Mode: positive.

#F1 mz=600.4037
* 600.405 -> 100 C32H59NO7P+ (precursor)
* 184.074 -> 45 C5H15NO4P+
* 598.376 -> 19
* 544.335 -> 17
* 122.059 -> 8 C7H8NO+
* 104.106 -> 8 C5H14NO+
* 341.315 -> 7
* 276.067 -> 6
* 455.351 -> 6
* 131.087 -> 6 C10H11+
* 598.308 -> 6
* 597.366 -> 6
* 334.245 -> 5
* 158.081 -> 5 C7H12NO3+
* 545.303 -> 5
* 597.427 -> 5
* 596.405 -> 4
* 583.388 -> 4
Which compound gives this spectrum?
[M+H]+ of LPC 24:4, C32H58NO7P (rule-based lipid annotation). The chain is known only by its carbons and double bonds. Eluted at 524 s.

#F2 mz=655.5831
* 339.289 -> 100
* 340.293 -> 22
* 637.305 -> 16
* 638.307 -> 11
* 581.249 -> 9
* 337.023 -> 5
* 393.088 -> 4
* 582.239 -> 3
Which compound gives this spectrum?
Ion formula C38H80NaO6+; adduct and structure open. Estimated probability 0.94. Eluted at 617 s.

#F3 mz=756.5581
* 756.560 -> 100 C42H79NO8P+ (precursor)
* 184.076 -> 11
* 755.045 -> 8
* 117.093 -> 4 C6H13O2+
* 754.451 -> 4
* 389.249 -> 4
* 753.456 -> 3
* 273.194 -> 3
* 186.130 -> 3 C13H16N+
* 754.538 -> 3
* 753.509 -> 2
* 467.321 -> 2
* 215.151 -> 2
* 302.212 -> 2 C19H28NO2+
* 331.237 -> 2
* 253.852 -> 2
* 304.243 -> 2
* 331.209 -> 2 C24H27O+
Identity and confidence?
Level 3: PC 34:3 | C42H78NO8P | [M+H]+. Eluted at 712 s.

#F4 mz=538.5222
* 264.270 -> 100 C18H34N+
* 520.509 -> 69 C34H66NO2+ (H2O lost)
* 521.515 -> 19
* 282.280 -> 18 C18H36NO+
* 265.276 -> 16
* 252.270 -> 10 C17H34N+
* 502.493 -> 6
* 522.511 -> 4
* 256.265 -> 3
Best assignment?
Lipid: Cer 18:1;O2/16:0 (C34H67NO3, [M+H]+). Eluted at 827 s.

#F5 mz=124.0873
* 124.087 -> 100 C6H10N3+ (precursor)
* 83.060 -> 3 C4H7N2+ (C2H3N lost)
* 108.068 -> 2
* 122.097 -> 1
Identity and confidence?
Ion formula C6H10N3+; adduct and structure open. Estimated probability 0.94. Eluted at 848 s.

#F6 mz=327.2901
* 263.239 -> 100 C18H31O+ (C2H8O2 lost)
* 245.228 -> 59 C18H29+ (C2H10O3 lost)
* 133.103 -> 44 C10H13+ (C10H26O3 lost)
* 309.283 -> 40 C20H37O2+ (H2O lost)
* 311.297 -> 33
* 85.101 -> 28 C6H13+
* 81.069 -> 27 C6H9+
* 264.243 -> 26
* 83.079 -> 23
* 310.294 -> 22
* 163.148 -> 22 C12H19+ (C8H20O3 lost)
* 97.100 -> 21
* 279.234 -> 21 C18H31O2+ (C2H8O lost)
* 165.163 -> 20 C12H21+ (C8H18O3 lost)
* 246.235 -> 17
* 179.177 -> 16
* 325.263 -> 16
* 171.137 -> 13 C10H19O2+ (C10H20O lost)
Annotation?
Ion formula C20H39O3+; adduct and structure open. Estimated probability 0.99. Eluted at 599 s.

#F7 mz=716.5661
* 264.271 -> 100 C18H34N+
* 698.556 -> 62 C40H76NO8+ (H2O lost)
* 252.272 -> 28 C17H34N+
* 536.505 -> 27 C34H66NO3+ (C6H12O6 lost)
* 518.498 -> 19 C34H64NO2+ (C6H14O7 lost)
* 699.559 -> 17
* 537.516 -> 16
* 265.274 -> 15
* 184.073 -> 11
* 519.505 -> 8
* 506.495 -> 8 C33H64NO2+
* 282.280 -> 7 C18H36NO+
* 507.498 -> 7 C37H63+
* 700.572 -> 7
* 554.516 -> 6 C34H68NO4+ (C6H10O5 lost)
* 520.509 -> 5 C34H66NO2+ (C6H12O7 lost)
* 266.279 -> 5
Best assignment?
Likely formula C40H77NO9 ([M+H]+, ion C40H78NO9+). Likely class: Sphingolipids. Estimated probability 0.97. Eluted at 740 s.

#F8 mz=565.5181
* 283.264 -> 100 C18H35O2+
* 265.255 -> 96 C18H33O+
* 563.432 -> 28
* 266.262 -> 21
* 529.494 -> 20
* 247.246 -> 16
* 97.101 -> 15 C7H13+
* 135.118 -> 15 C10H15+
* 547.508 -> 13 C36H67O3+ (H2O lost)
* 139.113 -> 12 C9H15O+
* 149.132 -> 11 C11H17+
* 562.403 -> 10
* 121.099 -> 10
* 284.276 -> 9
* 111.117 -> 9 C8H15+
* 562.362 -> 8
* 177.170 -> 8
* 300.291 -> 8
Best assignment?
Ion formula C36H69O4+; adduct and structure open. Likely class: Fatty Acyls. Estimated probability 1.00. Eluted at 636 s.

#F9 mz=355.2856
* 263.238 -> 100 C18H31O+ (C3H8O3 lost)
* 245.227 -> 48 C18H29+ (C3H10O4 lost)
* 337.275 -> 45 C21H37O3+ (H2O lost)
* 355.287 -> 23 C21H39O4+ (precursor)
* 81.069 -> 21 C6H9+
* 264.243 -> 19
* 95.085 -> 16 C7H11+
* 121.102 -> 16 C9H13+
* 123.117 -> 15 C9H15+
* 246.230 -> 13
* 109.100 -> 13
* 338.277 -> 12
* 163.148 -> 11 C12H19+ (C9H20O4 lost)
* 165.165 -> 11 C12H21+ (C9H18O4 lost)
* 137.132 -> 9 C10H17+
* 161.135 -> 8
* 113.096 -> 7 C7H13O+
* 179.183 -> 7
What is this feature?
C21H38O4, [M+H]+: MG 18:2 or an isomer (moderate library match). Double-bond position and branching are not determined. Class: monoacylglycerol. Eluted at 545 s.

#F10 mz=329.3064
* 311.296 -> 100 C20H39O2+ (H2O lost)
* 265.254 -> 37 C18H33O+ (C2H8O2 lost)
* 312.299 -> 29
* 247.244 -> 23 C18H31+ (C2H10O3 lost)
* 266.257 -> 11
* 149.134 -> 10 C11H17+ (C9H24O3 lost)
* 135.117 -> 8 C10H15+ (C10H26O3 lost)
* 95.085 -> 7 C7H11+
* 97.100 -> 6
* 111.117 -> 6 C8H15+
* 121.100 -> 5 C9H13+
* 83.084 -> 5
* 81.069 -> 5 C6H9+
* 97.064 -> 4 C6H9O+
* 248.244 -> 4
* 163.148 -> 4 C12H19+ (C8H22O3 lost)
* 93.069 -> 4
* 139.112 -> 3 C9H15O+ (C11H26O2 lost)
Best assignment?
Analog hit: Methyl 12-hydroxyoctadecanoate | CCCCCCC(O)CCCCCCCCCCC(=O)OC | [M+H]+ | delta +14.0157 | +CH2. Formula C20H40O3, [M+H]+. Probably one more CH2 (methylated form or homolog); the site is not known. Treat the relationship as a lead only. Eluted at 626 s.

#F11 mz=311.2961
* 311.296 -> 100 C20H39O2+ (precursor)
* 265.254 -> 62 C18H33O+ (C2H6O lost)
* 247.243 -> 45 C18H31+ (C2H8O2 lost)
* 266.258 -> 16
* 121.101 -> 11 C9H13+ (C11H26O2 lost)
* 135.118 -> 10 C10H15+ (C10H24O2 lost)
* 248.248 -> 10
* 149.132 -> 9 C11H17+ (C9H22O2 lost)
* 111.117 -> 8 C8H15+
* 97.102 -> 8 C7H13+
* 163.150 -> 8 C12H19+ (C8H20O2 lost)
* 109.100 -> 7 C8H13+
* 81.070 -> 7 C6H9+
* 111.082 -> 6 C7H11O+
* 107.086 -> 6 C8H11+
* 83.085 -> 6 C6H11+
* 139.113 -> 6 C9H15O+ (C11H24O lost)
* 95.085 -> 6 C7H11+
Which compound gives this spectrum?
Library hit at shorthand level: FA 18:1 ethyl ester | C20H38O2 | [M+H]+. Double-bond position and branching are not determined. (fatty acid ester) May be an in-source fragment of F10. Eluted at 625 s.

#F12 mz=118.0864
* 118.088 -> 100 C5H12NO2+ (precursor)
* 101.060 -> 23 C5H9O2+ (NH3 lost)
* 76.933 -> 8
* 94.943 -> 6
* 104.942 -> 5
Identity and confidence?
Ion formula C5H12NO2+; adduct and structure open. Estimated probability 0.98. Eluted at 774 s.

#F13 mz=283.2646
* 265.254 -> 100 C18H33O+ (H2O lost)
* 247.243 -> 71 C18H31+ (2 H2O lost)
* 85.100 -> 51 C6H13+ (C12H22O2 lost)
* 283.268 -> 38
* 97.100 -> 27
* 149.132 -> 27 C11H17+ (C7H18O2 lost)
* 184.073 -> 26
* 121.102 -> 25 C9H13+ (C9H22O2 lost)
* 139.113 -> 25 C9H15O+ (C9H20O lost)
* 125.094 -> 24
* 83.083 -> 24
* 167.045 -> 23
* 171.138 -> 21 C10H19O2+ (C8H16 lost)
* 154.942 -> 21
* 181.161 -> 20
* 163.152 -> 19
* 123.116 -> 19 C9H15+ (C9H20O2 lost)
* 104.106 -> 18
Which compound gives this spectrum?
Ion formula C18H35O2+; adduct and structure open. Estimated probability 1.00. Eluted at 510 s.

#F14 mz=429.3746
* 429.373 -> 100 C29H49O2+ (precursor)
* 165.091 -> 51 C10H13O2+
* 177.092 -> 15 C11H13O2+
* 275.205 -> 12
* 427.313 -> 12
* 427.300 -> 11
* 205.122 -> 9 C13H17O2+
* 163.114 -> 8
* 427.370 -> 6
* 185.982 -> 6
* 234.161 -> 5
* 427.197 -> 5
* 203.143 -> 4 C14H19O+
* 426.985 -> 4
* 164.078 -> 4
* 199.144 -> 4
* 219.143 -> 4
* 171.003 -> 4
Which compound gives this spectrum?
Ion formula C29H49O2+; adduct and structure open. Estimated probability 0.95. Eluted at 814 s.

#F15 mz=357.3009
* 265.253 -> 100 C18H33O+ (C3H8O3 lost)
* 339.290 -> 68 C21H39O3+ (H2O lost)
* 247.245 -> 26 C18H31+ (C3H10O4 lost)
* 266.258 -> 26
* 340.292 -> 15
* 95.087 -> 15 C7H11+
* 357.303 -> 13 C21H41O4+ (precursor)
* 121.100 -> 11
* 149.133 -> 11 C11H17+
* 135.118 -> 8 C10H15+
* 151.148 -> 8 C11H19+
* 283.262 -> 7 C18H35O2+ (C3H6O2 lost)
* 111.120 -> 7
* 137.133 -> 7 C10H17+
* 81.070 -> 6 C6H9+
* 123.116 -> 6
* 83.085 -> 6 C6H11+
* 355.276 -> 5
What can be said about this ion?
Tentative: MG 18:1 (C21H40O4, [M+H]+). The chain is known only by its carbons and double bonds. Belongs to monoacylglycerol. Eluted at 587 s.

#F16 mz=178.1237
* 178.124 -> 100 C11H16NO+ (precursor)
* 119.048 -> 24 C8H7O+ (C3H9N lost)
* 132.108 -> 8
* 91.053 -> 8 C7H7+ (C4H9NO lost)
* 158.090 -> 7
* 161.139 -> 5
* 110.055 -> 4
Which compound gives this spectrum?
Ion formula C11H16NO+; adduct and structure open. Estimated probability 0.92. Eluted at 648 s.

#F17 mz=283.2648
* 265.254 -> 100 C18H33O+ (H2O lost)
* 247.244 -> 79 C18H31+ (2 H2O lost)
* 83.084 -> 39 C6H11+
* 97.102 -> 36 C7H13+ (C11H22O2 lost)
* 139.114 -> 33
* 85.099 -> 32
* 135.117 -> 26 C10H15+ (C8H20O2 lost)
* 97.065 -> 23 C6H9O+ (C12H26O lost)
* 153.128 -> 23 C10H17O+ (C8H18O lost)
* 109.102 -> 21 C8H13+ (C10H22O2 lost)
* 95.086 -> 20 C7H11+ (C11H24O2 lost)
* 181.163 -> 19
* 107.083 -> 19
* 167.144 -> 18 C11H19O+ (C7H16O lost)
* 177.165 -> 17
* 81.069 -> 17
* 266.258 -> 16
* 199.173 -> 16
Which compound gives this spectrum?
Ion formula C18H35O2+; adduct and structure open. Estimated probability 1.00. Eluted at 632 s.

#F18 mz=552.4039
* 552.405 -> 100 C28H59NO7P+ (precursor)
* 374.260 -> 74
* 184.074 -> 68 C5H15NO4P+
* 104.107 -> 26 C5H14NO+
* 374.761 -> 22
* 337.210 -> 19
* 369.340 -> 15
* 375.263 -> 13
* 549.376 -> 11
* 337.181 -> 7 C15H30O6P+
* 313.274 -> 7 C19H37O3+
* 549.351 -> 7
* 319.196 -> 6
* 206.129 -> 6
* 449.307 -> 5
* 145.083 -> 5
* 376.270 -> 5
* 185.070 -> 4
What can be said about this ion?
lysophosphatidylcholine; LPC 20:0; C28H58NO7P; [M+H]+. Branching and the place of the chain on the backbone are not determined. Eluted at 566 s.

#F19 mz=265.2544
* 265.253 -> 100 C18H33O+ (precursor)
* 247.244 -> 67 C18H31+ (H2O lost)
* 95.086 -> 29 C7H11+ (C11H22O lost)
* 165.168 -> 28
* 85.067 -> 19 C5H9O+ (C13H24 lost)
* 166.169 -> 17
* 149.134 -> 17 C11H17+ (C7H16O lost)
* 81.067 -> 16
* 135.117 -> 16 C10H15+ (C8H18O lost)
* 205.159 -> 15
* 126.105 -> 14
* 163.150 -> 12 C12H19+ (C6H14O lost)
* 136.125 -> 11
* 128.112 -> 10
* 121.101 -> 9 C9H13+ (C9H20O lost)
* 123.070 -> 9
* 99.125 -> 9
* 97.067 -> 9 C6H9O+ (C12H24 lost)
Identity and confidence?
Ion formula C18H33O+; adduct and structure open. Estimated probability 0.97. Eluted at 632 s.

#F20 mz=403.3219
* 385.312 -> 100 C26H41O2+ (H2O lost)
* 386.313 -> 26
* 147.119 -> 16
* 401.263 -> 12
* 161.132 -> 11 C12H17+
* 133.100 -> 9
* 175.144 -> 9
* 403.326 -> 9 C26H43O3+ (precursor)
* 95.086 -> 9 C7H11+
* 243.210 -> 9 C18H27+ (C8H16O3 lost)
* 339.273 -> 8
* 121.103 -> 8 C9H13+
* 387.337 -> 8
* 249.181 -> 7
* 340.269 -> 6
* 149.130 -> 6
* 367.301 -> 6 C26H39O+ (2 H2O lost)
* 201.164 -> 6 C15H21+
Annotation?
Ion formula C26H43O3+; adduct and structure open. Likely class: Steroids and steroid derivatives. Estimated probability 0.99. Eluted at 523 s.
Ranked candidates: 0.12 CC(CCC(C)C1CCC2C3CC=C4CC(O)CCC4(C)C3CCC12C)C(=O)O as [M+H]+; 0.03 CC(CC(C)C1CCC2C3C(O)C(C)C4CC(O)CCC4(C)C3CCC12C)C(=O)O as [M+H-H2O]+; 0.85 other

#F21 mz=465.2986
* 339.292 -> 100 C21H39O3+ (C2H7O4P lost)
* 183.043 -> 76 C5H12O5P+
* 447.286 -> 37 C23H44O6P+ (H2O lost)
* 463.346 -> 22
* 155.012 -> 18
* 340.291 -> 17
* 127.016 -> 11 C2H8O4P+
* 447.340 -> 11
* 201.056 -> 10
* 445.332 -> 8
* 465.306 -> 8
* 462.326 -> 8
* 135.119 -> 8
* 251.201 -> 7 C16H27O2+
* 333.276 -> 7
* 223.170 -> 6 C14H23O2+
* 83.085 -> 6 C6H11+
* 339.366 -> 6
Which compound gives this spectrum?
Likely formula C23H45O7P ([M+H]+, ion C23H46O7P+). Likely class: Glycerophospholipids. Estimated probability 0.92. Eluted at 558 s.
Ranked candidates for C23H45O7P [M+H]+: 0.50 CCCCCCCCC=CCCCCCCCC(=O)OCC(O)COP(=O)(O)OCC; 0.18 CCCCCCCCC=CCCCCCCCC(=O)OCC(O)COP(=O)(OC)OC; 0.32 other

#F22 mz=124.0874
* 124.087 -> 100 C6H10N3+ (precursor)
* 83.060 -> 2 C4H7N2+ (C2H3N lost)
* 82.066 -> 1 C5H8N+ (CH2N2 lost)
What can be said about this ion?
Ion formula C6H10N3+; adduct and structure open. Estimated probability 1.00. Eluted at 817 s.

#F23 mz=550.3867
* 550.387 -> 100 C28H57NO7P+ (precursor)
* 184.075 -> 80
* 104.107 -> 28 C5H14NO+
* 185.077 -> 8
* 547.355 -> 7
* 125.001 -> 7 C2H6O4P+
* 367.326 -> 5
* 548.370 -> 4
* 258.112 -> 4
* 532.387 -> 4
* 533.372 -> 2
Identity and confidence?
LPC 20:1, C28H56NO7P, [M+H]+; lysophosphatidylcholine by its class-specific fragments. Eluted at 523 s.

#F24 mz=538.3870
* 538.386 -> 100 C27H57NO7P+ (precursor)
* 184.075 -> 88
* 535.305 -> 28
* 104.107 -> 25 C5H14NO+
* 536.407 -> 13
* 536.310 -> 10
* 313.282 -> 10
* 195.003 -> 8
* 535.400 -> 8
* 341.304 -> 8 C21H41O3+ (C6H16NO4P lost)
* 176.993 -> 6
* 355.329 -> 6
* 520.377 -> 6 C27H55NO6P+ (H2O lost)
* 125.005 -> 6
* 282.284 -> 5
* 185.071 -> 5
* 197.008 -> 3
* 183.071 -> 3
What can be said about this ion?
[M+H]+ of LPC 19:0, C27H56NO7P (rule-based lipid annotation). Branching and the place of the chain on the backbone are not determined. Eluted at 538 s.

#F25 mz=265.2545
* 265.254 -> 100 C18H33O+ (precursor)
* 247.243 -> 13 C18H31+ (H2O lost)
* 135.118 -> 11 C10H15+ (C8H18O lost)
* 121.101 -> 6 C9H13+ (C9H20O lost)
* 95.086 -> 5 C7H11+ (C11H22O lost)
* 109.101 -> 5 C8H13+ (C10H20O lost)
* 151.149 -> 5 C11H19+ (C7H14O lost)
* 83.085 -> 4 C6H11+ (C12H22O lost)
* 149.133 -> 4 C11H17+ (C7H16O lost)
* 81.071 -> 4 C6H9+ (C12H24O lost)
* 97.101 -> 4 C7H13+ (C11H20O lost)
* 111.117 -> 4 C8H15+ (C10H18O lost)
* 163.149 -> 3 C12H19+ (C6H14O lost)
* 79.052 -> 3
* 123.116 -> 3
* 248.245 -> 3
* 93.070 -> 2 C7H9+ (C11H24O lost)
* 140.117 -> 2
Which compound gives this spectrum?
Ion formula C18H33O+; adduct and structure open. Likely class: Fatty Acyls. Possibly formed in the source. Estimated probability 1.00. Eluted at 593 s.

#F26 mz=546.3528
* 546.354 -> 100 C26H54NNaO7P+ (precursor)
* 487.281 -> 69 C23H45NaO7P+ (C3H9N lost)
* 104.106 -> 27 C5H14NO+
* 488.284 -> 19
* 146.983 -> 14 C2H5NaO4P+
* 543.349 -> 9
* 341.306 -> 8 C21H41O3+
* 86.096 -> 4 C5H12N+
* 543.852 -> 4
* 524.367 -> 3
* 342.309 -> 2
* 184.073 -> 2
Best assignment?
Tentative: LPC 18:0 (C26H54NO7P, [M+Na]+). Belongs to lysophosphatidylcholine. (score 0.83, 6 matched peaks). Eluted at 509 s.

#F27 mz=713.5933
* 265.255 -> 100 C18H33O+
* 357.301 -> 95 C21H41O4+
* 339.291 -> 66 C21H39O3+
* 247.246 -> 29
* 358.305 -> 20
* 340.297 -> 16
* 135.117 -> 14 C10H15+
* 266.257 -> 14
* 121.101 -> 12 C9H13+
* 283.266 -> 8 C18H35O2+
* 95.086 -> 7 C7H11+
* 248.248 -> 7
* 109.104 -> 6
* 379.286 -> 4
* 123.118 -> 4
* 165.162 -> 3
What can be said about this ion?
Ion formula C42H81O8+; adduct and structure open. Likely class: Glycerolipids. Estimated probability 0.99. Eluted at 595 s.

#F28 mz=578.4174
* 578.417 -> 100 C30H61NO7P+ (precursor)
* 184.074 -> 72 C5H15NO4P+
* 575.389 -> 32
* 576.396 -> 21
* 395.353 -> 14 C25H47O3+ (C5H14NO4P lost)
* 104.107 -> 12 C5H14NO+
* 185.076 -> 8
* 124.999 -> 8 C2H6O4P+
* 339.290 -> 8 C21H39O3+
* 557.386 -> 5
* 560.409 -> 5 C30H59NO6P+ (H2O lost)
* 576.327 -> 4
* 311.187 -> 4
* 561.412 -> 4
* 500.355 -> 3 C27H51NO5P+ (C3H10O2 lost)
* 575.305 -> 3
* 258.113 -> 3
* 189.164 -> 3 C14H21+
Best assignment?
Lipid: LPC 22:1 (C30H60NO7P, [M+H]+). Eluted at 575 s.

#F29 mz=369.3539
* 369.354 -> 100 C27H45+ (precursor)
* 147.117 -> 24 C11H15+
* 161.134 -> 18 C12H17+
* 121.102 -> 13 C9H13+
* 175.149 -> 11 C13H19+ (C14H26 lost)
* 135.117 -> 11 C10H15+
* 273.263 -> 8
* 83.082 -> 8
* 247.243 -> 7 C18H31+ (C9H14 lost)
* 119.087 -> 7 C9H11+
* 261.262 -> 7
* 95.085 -> 7 C7H11+
* 215.184 -> 7
* 109.101 -> 5 C8H13+
* 105.072 -> 5
* 159.117 -> 5 C12H15+
* 201.171 -> 5
* 257.226 -> 5 C19H29+ (C8H16 lost)
What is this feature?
Ion formula probably C27H45+. Estimated probability 0.86. Eluted at 798 s.

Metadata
Source: Mus musculus
MS platform: maXis
Sample metadata: health: NASH, obese, no IgM; material: feces; strain: C57Bl/6; time: 11 months; treatment: high-fat diet; extract: ethanol-water (9:1); method: reverse phase C18, ESI positive, maXis Impact HD; antibiotics: none
Project: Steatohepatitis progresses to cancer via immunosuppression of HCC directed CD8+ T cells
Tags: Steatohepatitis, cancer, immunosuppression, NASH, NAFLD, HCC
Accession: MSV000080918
